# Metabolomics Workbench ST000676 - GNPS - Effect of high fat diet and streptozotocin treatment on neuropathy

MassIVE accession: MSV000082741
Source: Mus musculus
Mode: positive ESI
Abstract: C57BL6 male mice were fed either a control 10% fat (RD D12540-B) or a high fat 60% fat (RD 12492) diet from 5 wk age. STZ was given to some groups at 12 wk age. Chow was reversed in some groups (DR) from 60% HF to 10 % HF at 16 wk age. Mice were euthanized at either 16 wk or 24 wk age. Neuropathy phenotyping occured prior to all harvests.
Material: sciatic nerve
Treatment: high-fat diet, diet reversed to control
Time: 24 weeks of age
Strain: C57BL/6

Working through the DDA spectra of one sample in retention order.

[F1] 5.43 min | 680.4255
> 50 %:
184.073 [C5H15NO4P+]
15–50 %:
185.076
≤ 15 %:
59.063 186.078 621.347 622.353 [C33H53NO8P+ (loss of C4H10)] 663.465
Annotation: Formula only (level 4): ion C37H63NO8P+; adduct uncertain.

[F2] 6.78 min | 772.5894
> 50 %:
772.585 [C43H82NO10+ precursor]
15–50 %:
313.272 [C19H37O3+] 575.501 [C37H67O4+] 754.607
≤ 15 %:
184.072 262.253 [C18H32N+] 263.240 311.261 337.274 [C21H37O3+] 339.287 [C21H39O3+] 573.544 [C35H73O5+] 574.549 [C42H70+•] 591.557 592.557 [C42H72O+•] 593.515 [C37H69O5+] 610.566 755.567 [C43H79O10+ (loss of NH3)] 760.589 761.596 762.594
Annotation: monogalactosyldiacylglycerol; MGDG 16:0_18:2; C43H78O10; [M+NH4]+. Double-bond positions are not determined.

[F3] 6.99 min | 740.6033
> 50 %:
560.541 [C37H70NO2+] 585.520 599.508
15–50 %:
250.251 264.270 [C18H34N+] 362.276 562.557 [C37H72NO2+] 578.549 [C37H72NO3+] 625.518 [C41H69O4+] 697.482
≤ 15 %:
121.102 164.006 252.270 313.277 314.300 361.274 [C23H37O3+] 363.280 378.276 379.283 [C23H39O4+] 402.278 [C28H36NO+] 548.542 [C36H70NO2+] 577.521
Annotation: [M+H]+ of HexCer 37:2;O2, C43H81NO8.

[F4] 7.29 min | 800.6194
> 50 %:
800.619 [C45H86NO10+ precursor]
15–50 %:
339.289 [C21H39O3+] 603.533 [C39H71O4+] 782.641
≤ 15 %:
184.072 264.268 [C18H34N+] 265.271 313.272 [C19H37O3+] 337.274 [C21H37O3+] 341.305 [C21H41O3+] 365.304 [C23H41O3+] 590.575 600.568 601.573 602.577 [C44H74+•] 618.582 [C40H76NO3+] 619.584 [C44H75O+] 620.586 [C44H76O+•] 621.543 [C39H73O5+] 638.603 740.490 757.514
Annotation: [M+NH4]+ of MGDG 18:1_18:1, C45H82O10 (rule-based lipid annotation).

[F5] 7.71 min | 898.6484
> 50 %:
713.641 [C47H85O4+] 840.647 [C48H91NO8P+ (loss of C2H2O2)] 898.657 [C50H93NO10P+ precursor]
≤ 15 %:
184.071 480.332 [C27H46NO6+]
Annotation: [M+H]+ of PS 44:3, C50H92NO10P (rule-based lipid annotation).

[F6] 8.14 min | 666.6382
> 50 %:
648.629 [C42H82NO3+ (loss of H2O)] 666.638 [C42H84NO4+ precursor]
≤ 15 %:
264.269 [C18H34N+] 282.280 [C18H36NO+] 630.618 [C42H80NO2+ (loss of 2 H2O)]
Annotation: Likely formula C42H83NO4 ([M+H]+, ion C42H84NO4+).

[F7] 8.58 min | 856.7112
> 50 %:
184.073 [C5H15NO4P+] 676.658 [C44H86NO3+] 838.711
15–50 %:
658.648 [C44H84NO2+] 694.669 [C44H88NO4+] 715.650
≤ 15 %:
292.300 [C20H38N+] 646.647 [C43H84NO2+] 844.679 845.686 846.691
Annotation: ether phosphatidylcholine; PC O-42:2; C50H98NO7P; [M+H]+.

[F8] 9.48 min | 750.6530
> 50 %:
750.661 [C46H88NO6+ precursor]
15–50 %:
577.520 [C37H69O4+]
≤ 15 %:
88.112 313.272 [C19H37O3+] 339.288 [C21H39O3+] 390.276 423.348 [C26H47O4+] 441.226 451.382 453.389 463.381 477.390 479.408 [C30H55O4+] 491.417 495.448 505.424 [C32H57O4+] 512.501 [C32H66NO3+] 521.459 [C33H61O4+] 533.454 [C34H61O4+] 549.492 563.503 [C36H67O4+] 575.505 [C37H67O4+] 603.537 [C39H71O4+] 609.525 631.569 [C44H73NO+•] 707.497 715.628 748.288
Annotation: Likely formula C46H84O6 ([M+NH4]+, ion C46H88NO6+). Likely class: Glycerolipids.

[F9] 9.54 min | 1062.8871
> 50 %:
1044.880 [C64H118NO9+ (loss of H2O)] 1062.883 [C64H120NO10+ precursor]
≤ 15 %:
600.570 [C40H74NO2+] 618.578 [C40H76NO3+] 620.597 [C40H78NO3+] 626.586 [C42H76NO2+]
Annotation: Likely formula C64H119NO10 ([M+H]+, ion C64H120NO10+). Likely class: Sphingolipids.
Possible structures for C64H119NO10 [M+H]+ (probability): CCCCCCC=CCCCCCCCCCC(=O)OC1C(OCC(NC(=O)C(O)CCCCCCCCCCC=CCCCCCCCC)C(O)C=CCCCCCCCCCCCCC)OC(CO)C(O)C1O, p=49% | CCCCCCC=CCCCCCCCCCC(=O)OC1C(OCC(NC(=O)C(O)CCCCCCCCCCCCC=CCCCCCCCC)C(O)C=CCCCCCCCCCCC)OC(CO)C(O)C1O, p=14% | other, p=37%

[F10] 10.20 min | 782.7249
> 50 %:
509.456 [C32H61O4+] 782.718 [C48H96NO6+ precursor]
15–50 %:
264.267 [C18H34N+] 523.472 [C33H63O4+] 537.488 [C34H65O4+] 602.582 620.595 [C40H78NO3+]
≤ 15 %:
184.071 495.441 [C31H59O4+] 551.491 565.522 577.518 590.586 [C39H76NO2+] 599.498 604.605 [C40H78NO2+] 641.577 723.489 764.647
Annotation: Ion formula C48H96NO6+; adduct and structure open. Likely class: Glycerolipids.

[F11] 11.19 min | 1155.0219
> 50 %:
1155.024 [C73H136NO8+ precursor]
15–50 %:
601.517 855.740 [C55H99O6+] 881.759 [C57H101O6+]
≤ 15 %:
573.488 575.501 577.518 599.502 603.532 853.743 [C52H101O8+] 857.748 [C54H99NO6+•] 883.773 [C57H103O6+] 1138.002 [C73H133O8+ (loss of NH3)]
Annotation: Ion formula C73H136NO8+; adduct and structure open.

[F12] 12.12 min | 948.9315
> 50 %:
948.924 [C61H122NO5+ precursor]
15–50 %:
619.601 [C41H79O3+] 621.615 [C41H81O3+] 649.647 [C43H85O3+] 675.666 [C45H87O3+]
≤ 15 %:
563.540 [C37H71O3+] 577.527 591.573 [C39H75O3+] 601.520 603.526 605.565 647.633 [C43H83O3+] 649.530 661.610 661.636 689.651 807.586 866.646 866.676 880.731 931.760 931.909 [C61H119O5+ (loss of NH3)]
Annotation: Tentative composition C61H122NO5+.
